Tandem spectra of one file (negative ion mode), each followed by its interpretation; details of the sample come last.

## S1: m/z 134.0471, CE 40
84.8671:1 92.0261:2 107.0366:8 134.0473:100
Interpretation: Composition C5H4N5-; not identified further. (p = 1.00). Observed at 2.5 min.
Assigned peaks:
- 134.0473 precursor
- 107.0366 C4H3N4- loss of HCN
- 92.0261 C4H2N3- loss of CH2N2

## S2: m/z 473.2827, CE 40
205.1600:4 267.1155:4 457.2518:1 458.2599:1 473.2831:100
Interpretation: Composition C28H42O4P-; not identified further. (p = 0.98). Observed at 2.8 min.
Assigned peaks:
- 473.2831 precursor
- 458.2599 C27H39O4P-•
- 457.2518 C27H38O4P- loss of CH4
- 267.1155 C14H20O3P-
- 205.1600 C14H21O-

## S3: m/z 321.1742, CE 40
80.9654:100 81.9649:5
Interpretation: C15H29O5S-; most likely C15H30O5S as [M-H]-. No structure assigned. Class: Fatty Acyls. (p = 1.00). Observed at 2.9 min.
Structure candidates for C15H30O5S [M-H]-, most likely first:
- 3-dodecoxy-3-oxopropane-1-sulfonic acid, CCCCCCCCCCCCOC(=O)CCS(=O)(=O)O, p=0.48
- none of these, p=0.52
Assigned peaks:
- 80.9654 HO3S-

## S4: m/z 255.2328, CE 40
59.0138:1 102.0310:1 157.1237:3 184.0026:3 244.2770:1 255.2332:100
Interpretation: Composition C16H31O2-; not identified further. (p = 0.90). Observed at 3.5 min.
Structure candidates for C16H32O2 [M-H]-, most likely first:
- heptyl nonanoate, CCCCCCCCC(=O)OCCCCCCC, p=0.12
- none of these, p=0.88
Assigned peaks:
- 255.2332 precursor
- 157.1237 C9H17O2- loss of C7H14
- 59.0138 C2H3O2-

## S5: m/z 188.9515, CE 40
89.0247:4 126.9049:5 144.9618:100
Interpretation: C7H3Cl2O2-; most likely C7H4Cl2O2 as [M-H]-. No structure assigned. (p = 0.96). Observed at 4.0 min.
Structure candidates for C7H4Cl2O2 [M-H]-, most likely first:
- 2,4-Dichlorobenzoic acid, O=C(O)c1ccc(Cl)cc1Cl, p=0.37
- 3,4-dichlorobenzoic acid, O=C(O)c1ccc(Cl)c(Cl)c1, p=0.14
- 2,5-dichlorobenzoic acid, O=C(O)c1cc(Cl)ccc1Cl, p=0.14
- none of these, p=0.35
Assigned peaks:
- 144.9618 C6H3Cl2- loss of CO2

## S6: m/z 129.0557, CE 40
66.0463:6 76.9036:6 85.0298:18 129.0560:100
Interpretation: Composition C6H9O3-; not identified further. (p = 0.94). Observed at 4.5 min.
Assigned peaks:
- 129.0560 precursor
- 85.0298 C4H5O2- loss of C2H4O

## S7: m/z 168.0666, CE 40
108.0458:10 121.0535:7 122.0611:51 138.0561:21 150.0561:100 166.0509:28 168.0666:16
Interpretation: Putatively pyridoxine (C8H11NO3, [M-H]-): Cc1ncc(CO)c(CO)c1O. Class: Organoheterocyclic compounds > Pyridines and derivatives. Observed at 4.7 min.
Assigned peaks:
- 168.0666 precursor
- 150.0561 C8H8NO2- loss of H2O
- 138.0561 C7H8NO2- loss of CH2O
- 122.0611 C7H8NO- loss of CH2O2
- 108.0458 C6H6NO- loss of C2H4O2

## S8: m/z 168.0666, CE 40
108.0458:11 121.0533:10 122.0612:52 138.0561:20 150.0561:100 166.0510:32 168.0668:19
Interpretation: Level 2: pyridoxine | C8H11NO3 | [M-H]- | Cc1ncc(CO)c(CO)c1O. Observed at 4.9 min.
Assigned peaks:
- 168.0668 precursor
- 150.0561 C8H8NO2- loss of H2O
- 138.0561 C7H8NO2- loss of CH2O
- 122.0612 C7H8NO- loss of CH2O2
- 108.0458 C6H6NO- loss of C2H4O2

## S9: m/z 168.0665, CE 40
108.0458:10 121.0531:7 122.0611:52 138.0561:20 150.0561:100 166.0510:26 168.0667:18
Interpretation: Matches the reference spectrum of pyridoxine. Formula C8H11NO3, ion [M-H]-, structure Cc1ncc(CO)c(CO)c1O. Belongs to Organoheterocyclic compounds > Pyridines and derivatives. Observed at 5.1 min.
Assigned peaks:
- 168.0667 precursor
- 150.0561 C8H8NO2- loss of H2O
- 138.0561 C7H8NO2- loss of CH2O
- 122.0611 C7H8NO- loss of CH2O2
- 108.0458 C6H6NO- loss of C2H4O2

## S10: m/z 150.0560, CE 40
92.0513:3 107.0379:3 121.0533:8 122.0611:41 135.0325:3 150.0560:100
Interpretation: Composition C8H8NO2-; not identified further. (p = 1.00). Observed at 5.5 min.
Assigned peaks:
- 150.0560 precursor
- 122.0611 C7H8NO- loss of CO
- 121.0533 C7H7NO-•
- 92.0513 C6H6N- loss of C2H2O2

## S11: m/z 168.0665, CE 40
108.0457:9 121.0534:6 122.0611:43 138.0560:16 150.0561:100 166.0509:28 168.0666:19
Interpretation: [M-H]- of pyridoxine (C8H11NO3); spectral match. Cc1ncc(CO)c(CO)c1O. Observed at 5.5 min.
Assigned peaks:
- 168.0666 precursor
- 150.0561 C8H8NO2- loss of H2O
- 138.0560 C7H8NO2- loss of CH2O
- 122.0611 C7H8NO- loss of CH2O2
- 108.0457 C6H6NO- loss of C2H4O2

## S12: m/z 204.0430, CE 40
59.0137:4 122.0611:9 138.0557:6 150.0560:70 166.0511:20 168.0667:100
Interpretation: Composition C8H11ClNO3-; not identified further. (p = 0.91). Observed at 5.5 min.
Structure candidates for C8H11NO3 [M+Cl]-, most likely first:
- pyridoxine, Cc1ncc(CO)c(CO)c1O, p=0.30
- none of these, p=0.70
Assigned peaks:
- 168.0667 C8H10NO3- loss of HCl
- 150.0560 C8H8NO2- loss of H3ClO
- 138.0557 C7H8NO2- loss of CH3ClO
- 122.0611 C7H8NO- loss of CH3ClO2
- 59.0137 C2H3O2-

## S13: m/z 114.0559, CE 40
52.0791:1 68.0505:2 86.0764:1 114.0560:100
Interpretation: Composition C5H8NO2-; not identified further. (p = 1.00). Observed at 5.5 min.
Assigned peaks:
- 114.0560 precursor
- 68.0505 C4H6N- loss of CH2O2

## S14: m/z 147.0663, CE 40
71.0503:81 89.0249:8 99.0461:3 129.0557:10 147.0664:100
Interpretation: Composition C6H11O4-; not identified further. (p = 0.99). Observed at 5.6 min.
Assigned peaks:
- 147.0664 precursor
- 129.0557 C6H9O3- loss of H2O
- 89.0249 C3H5O3- loss of C3H6O
- 71.0503 C4H7O- loss of C2H4O3

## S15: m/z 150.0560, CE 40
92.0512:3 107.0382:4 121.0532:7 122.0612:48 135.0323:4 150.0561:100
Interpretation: Composition C8H8NO2-; not identified further. (p = 1.00). Observed at 5.7 min.
Assigned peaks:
- 150.0561 precursor
- 122.0612 C7H8NO- loss of CO
- 121.0532 C7H7NO-•
- 92.0512 C6H6N- loss of C2H2O2

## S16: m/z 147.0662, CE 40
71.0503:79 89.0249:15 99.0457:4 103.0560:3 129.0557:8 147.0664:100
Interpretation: Composition C6H11O4-; not identified further. (p = 0.99). Observed at 5.8 min.
Assigned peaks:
- 147.0664 precursor
- 129.0557 C6H9O3- loss of H2O
- 99.0457 C5H7O2- loss of CH4O2
- 89.0249 C3H5O3- loss of C3H6O
- 71.0503 C4H7O- loss of C2H4O3

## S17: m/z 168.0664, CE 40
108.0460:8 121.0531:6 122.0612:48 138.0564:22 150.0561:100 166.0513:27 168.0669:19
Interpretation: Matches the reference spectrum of pyridoxine. Formula C8H11NO3, ion [M-H]-, structure Cc1ncc(CO)c(CO)c1O. Observed at 5.9 min.
Assigned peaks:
- 168.0669 precursor
- 150.0561 C8H8NO2- loss of H2O
- 138.0564 C7H8NO2- loss of CH2O
- 122.0612 C7H8NO- loss of CH2O2
- 108.0460 C6H6NO- loss of C2H4O2

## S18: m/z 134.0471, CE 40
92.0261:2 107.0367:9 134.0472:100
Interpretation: Composition C5H4N5-; not identified further. (p = 1.00). Observed at 5.9 min.
Assigned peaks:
- 134.0472 precursor
- 107.0367 C4H3N4- loss of HCN
- 92.0261 C4H2N3- loss of CH2N2

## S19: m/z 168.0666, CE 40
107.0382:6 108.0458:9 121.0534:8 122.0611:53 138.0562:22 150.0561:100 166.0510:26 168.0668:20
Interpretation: pyridoxine, C8H11NO3, [M-H]-, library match (level 2). SMILES C(O)c1cnc(C)c(O)c1CO. Belongs to Organoheterocyclic compounds > Pyridines and derivatives. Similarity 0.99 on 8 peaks. Observed at 6.1 min.
Assigned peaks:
- 168.0668 precursor
- 150.0561 C8H8NO2- loss of H2O
- 138.0562 C7H8NO2- loss of CH2O
- 122.0611 C7H8NO- loss of CH2O2
- 108.0458 C6H6NO- loss of C2H4O2

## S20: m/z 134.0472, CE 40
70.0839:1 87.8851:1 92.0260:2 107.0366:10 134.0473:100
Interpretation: Composition C5H4N5-; not identified further. (p = 1.00). Observed at 6.1 min.
Assigned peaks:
- 134.0473 precursor
- 107.0366 C4H3N4- loss of HCN
- 92.0260 C4H2N3- loss of CH2N2

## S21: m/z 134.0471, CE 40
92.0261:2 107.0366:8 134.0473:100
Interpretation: Composition C5H4N5-; not identified further. (p = 1.00). Observed at 6.4 min.
Assigned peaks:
- 134.0473 precursor
- 107.0366 C4H3N4- loss of HCN
- 92.0261 C4H2N3- loss of CH2N2

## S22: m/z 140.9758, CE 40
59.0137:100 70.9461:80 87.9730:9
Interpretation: No confident match or formula. Observed at 6.7 min.

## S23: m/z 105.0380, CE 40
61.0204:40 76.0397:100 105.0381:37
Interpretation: Unassigned. Observed at 7.1 min.

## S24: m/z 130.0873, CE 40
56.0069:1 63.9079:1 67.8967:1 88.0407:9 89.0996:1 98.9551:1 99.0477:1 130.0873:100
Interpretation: Composition C6H12NO2-; not identified further. (p = 0.96). Observed at 7.2 min.
Assigned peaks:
- 130.0873 precursor
- 88.0407 C3H6NO2- loss of C3H6

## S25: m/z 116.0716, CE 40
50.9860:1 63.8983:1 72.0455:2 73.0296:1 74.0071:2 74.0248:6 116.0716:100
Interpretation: Composition C5H10NO2-; not identified further. Class: Carboxylic acids and derivatives. (p = 1.00). Observed at 7.2 min.
Assigned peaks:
- 116.0716 precursor
- 74.0248 C2H4NO2- loss of C3H6
- 73.0296 C3H5O2- loss of C2H5N
- 72.0455 C3H6NO- loss of C2H4O

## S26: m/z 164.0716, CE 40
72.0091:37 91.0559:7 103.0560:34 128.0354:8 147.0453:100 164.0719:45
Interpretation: [M-H]- of C9H11NO2: Phenylalanine, NC(Cc1ccccc1)C(=O)O. Class: Carboxylic acids and derivatives. (p = 0.96). Observed at 7.2 min.
Structure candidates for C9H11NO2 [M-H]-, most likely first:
- Phenylalanine, NC(Cc1ccccc1)C(=O)O, p=0.96
- none of these, p=0.04
Assigned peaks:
- 164.0719 precursor
- 147.0453 C9H7O2- loss of NH3
- 103.0560 C8H7- loss of CH3NO2
- 91.0559 C7H7- (*Cc1ccccc1)
- 72.0091 C2H2NO2- loss of C7H8

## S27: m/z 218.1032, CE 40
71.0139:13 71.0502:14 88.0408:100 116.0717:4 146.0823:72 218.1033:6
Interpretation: C9H17NO5, seen as [M-H]-. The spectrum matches pantothenic acid, C(CNC(=O)C(O)C(C)(C)CO)C(=O)O (MSI level 2). (Organic oxygen compounds / Organooxygen compounds). Observed at 7.3 min.
Assigned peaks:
- 218.1033 precursor
- 146.0823 C6H12NO3- (*NC(=O)C(O)C(C)(C)CO)
- 116.0717 C5H10NO2-
- 88.0408 C3H6NO2-
- 71.0502 C4H7O- (*C(C)(C)CO)
- 71.0139 C3H3O2-

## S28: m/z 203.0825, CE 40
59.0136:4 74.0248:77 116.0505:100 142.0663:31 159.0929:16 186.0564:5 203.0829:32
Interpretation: Tryptophan, C11H12N2O2, [M-H]-, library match (level 2). SMILES NC(Cc1c[nH]c2ccccc12)C(=O)O. Compound class: Indoles and derivatives. Observed at 7.4 min.
Assigned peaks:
- 203.0829 precursor
- 186.0564 C11H8NO2- loss of NH3
- 159.0929 C10H11N2- loss of CO2
- 142.0663 C10H8N- loss of CH3NO2
- 116.0505 C8H6N- (*c1c[nH]c2ccccc12)
- 74.0248 C2H4NO2- glycinate

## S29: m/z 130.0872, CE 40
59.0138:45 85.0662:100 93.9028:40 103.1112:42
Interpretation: Composition C6H12NO2-; not identified further. (p = 0.99). Observed at 7.4 min.
Assigned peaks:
- 85.0662 C5H9O- loss of CH3NO
- 59.0138 C2H3O2- loss of C4H9N

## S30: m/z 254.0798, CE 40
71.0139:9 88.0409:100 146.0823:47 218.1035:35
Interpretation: [M+Cl]- of C9H17NO5: pantothenic acid, CC(C)(CO)C(O)C(=O)NCCC(=O)O. Class: Organooxygen compounds. (p = 0.97). Observed at 7.5 min.
Structure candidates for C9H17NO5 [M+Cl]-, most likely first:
- pantothenic acid, CC(C)(CO)C(O)C(=O)NCCC(=O)O, p=0.97
- none of these, p=0.03
Assigned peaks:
- 218.1035 C9H16NO5- loss of HCl
- 146.0823 C6H12NO3- (*NC(=O)C(O)C(C)(C)CO)
- 88.0409 C3H6NO2-
- 71.0139 C3H3O2-

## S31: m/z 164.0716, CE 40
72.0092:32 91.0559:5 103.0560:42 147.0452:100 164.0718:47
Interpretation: [M-H]- of C9H11NO2: Phenylalanine, NC(Cc1ccccc1)C(=O)O. Class: Carboxylic acids and derivatives. (p = 0.96). Observed at 7.6 min.
Structure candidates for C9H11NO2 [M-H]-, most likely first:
- Phenylalanine, NC(Cc1ccccc1)C(=O)O, p=0.96
- none of these, p=0.04
Assigned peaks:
- 164.0718 precursor
- 147.0452 C9H7O2- loss of NH3
- 103.0560 C8H7- loss of CH3NO2
- 91.0559 C7H7- (*Cc1ccccc1)
- 72.0092 C2H2NO2- loss of C7H8

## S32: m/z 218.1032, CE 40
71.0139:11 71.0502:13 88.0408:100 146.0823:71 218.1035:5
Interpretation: Level 2: pantothenic acid | C9H17NO5 | [M-H]- | CC(C)(CO)C(O)C(=O)NCCC(=O)O. Compound class: Organic oxygen compounds > Organooxygen compounds. Observed at 7.6 min.
Assigned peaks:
- 218.1035 precursor
- 146.0823 C6H12NO3- (*NC(=O)C(O)C(C)(C)CO)
- 88.0408 C3H6NO2-
- 71.0502 C4H7O- (*C(C)(C)CO)
- 71.0139 C3H3O2-

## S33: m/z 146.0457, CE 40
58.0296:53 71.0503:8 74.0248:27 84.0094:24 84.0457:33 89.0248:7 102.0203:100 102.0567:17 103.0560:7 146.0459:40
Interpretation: Composition C5H8NO4-; not identified further. May be an in-source fragment. (p = 1.00). Observed at 7.7 min.
Assigned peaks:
- 146.0459 precursor
- 102.0567 C4H8NO2- loss of CO2
- 102.0203 C3H4NO3- loss of C2H4O
- 89.0248 C3H5O3- loss of C2H3NO
- 84.0457 C4H6NO- loss of CH2O3
- 84.0094 C3H2NO2- loss of C2H6O2
- 74.0248 C2H4NO2- loss of C3H4O2
- 71.0503 C4H7O- loss of CHNO3
- 58.0296 C2H4NO- loss of C3H4O3

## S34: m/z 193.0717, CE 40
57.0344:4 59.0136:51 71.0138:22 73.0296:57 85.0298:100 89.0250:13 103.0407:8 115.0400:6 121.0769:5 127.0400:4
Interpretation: C7H13O6-; most likely C7H14O6 as [M-H]-. No structure assigned. (p = 0.91). Observed at 7.8 min.
Structure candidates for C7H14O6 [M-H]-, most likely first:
- 1,4,5,6,7-pentahydroxyheptan-3-one, O=C(CCO)C(O)C(O)C(O)CO, p=0.13
- 1-deoxy-d-altro-heptulose, CC(=O)C(O)C(O)C(O)C(O)CO, p=0.06
- none of these, p=0.81
Assigned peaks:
- 127.0400 C6H7O3- loss of CH6O3
- 115.0400 C5H7O3- loss of C2H6O3
- 103.0407 C4H7O3- loss of C3H6O3
- 89.0250 C3H5O3-
- 85.0298 C4H5O2-
- 73.0296 C3H5O2-
- 71.0138 C3H3O2-
- 59.0136 C2H3O2-
- 57.0344 C3H5O-

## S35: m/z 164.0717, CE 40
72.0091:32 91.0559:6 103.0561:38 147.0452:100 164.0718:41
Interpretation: [M-H]- of C9H11NO2: Phenylalanine, NC(Cc1ccccc1)C(=O)O. Class: Carboxylic acids and derivatives. (p = 0.96). Observed at 7.8 min.
Structure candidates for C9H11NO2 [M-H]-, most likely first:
- Phenylalanine, NC(Cc1ccccc1)C(=O)O, p=0.96
- none of these, p=0.04
Assigned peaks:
- 164.0718 precursor
- 147.0452 C9H7O2- loss of NH3
- 103.0561 C8H7- loss of CH3NO2
- 91.0559 C7H7- (*Cc1ccccc1)
- 72.0091 C2H2NO2- loss of C7H8

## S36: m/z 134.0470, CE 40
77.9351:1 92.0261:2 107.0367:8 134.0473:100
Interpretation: Composition C5H4N5-; not identified further. (p = 1.00). Observed at 7.9 min.
Assigned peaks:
- 134.0473 precursor
- 107.0367 C4H3N4- loss of HCN
- 92.0261 C4H2N3- loss of CH2N2

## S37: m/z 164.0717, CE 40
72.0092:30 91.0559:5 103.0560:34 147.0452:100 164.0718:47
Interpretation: [M-H]- of C9H11NO2: Phenylalanine, NC(Cc1ccccc1)C(=O)O. Class: Carboxylic acids and derivatives. (p = 0.96). Observed at 8.0 min.
Structure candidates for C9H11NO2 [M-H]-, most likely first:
- Phenylalanine, NC(Cc1ccccc1)C(=O)O, p=0.96
- none of these, p=0.04
Assigned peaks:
- 164.0718 precursor
- 147.0452 C9H7O2- loss of NH3
- 103.0560 C8H7- loss of CH3NO2
- 91.0559 C7H7- (*Cc1ccccc1)
- 72.0092 C2H2NO2- loss of C7H8

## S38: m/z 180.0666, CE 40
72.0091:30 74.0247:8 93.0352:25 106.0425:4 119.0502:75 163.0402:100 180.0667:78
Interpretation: [M-H]- of Tyrosine (C9H11NO3); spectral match. NC(Cc1ccc(O)cc1)C(=O)O. (Carboxylic acids and derivatives). Observed at 8.1 min.
Assigned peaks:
- 180.0667 precursor
- 163.0402 C9H7O3- loss of NH3
- 119.0502 C8H7O- loss of CH3NO2
- 93.0352 C6H5O- (*c1ccc(O)cc1)
- 74.0247 C2H4NO2- glycinate
- 72.0091 C2H2NO2-

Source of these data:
Source: Mus musculus
MS platform: Thermo Q Exactive Orbitrap
Study design: Mouse embryonic stem cell derived eye organoids were analysed by LC-MS/MS without isotopic labeling to document the natural abundance of isotopic carbons in metabolites. Three biologically independent samples were collected with no treatment.
This injection: strain: Rx-GFP knock-in EB5 embryonic stem cell line; genotype: wild type; material: embryonic stem cell derived eye organoids; treatment: none (no isotopic labeling); extract: 80% methanol
Data set: Natural abundance of isotopic metabolite detection in mouse eye orgnaoids.
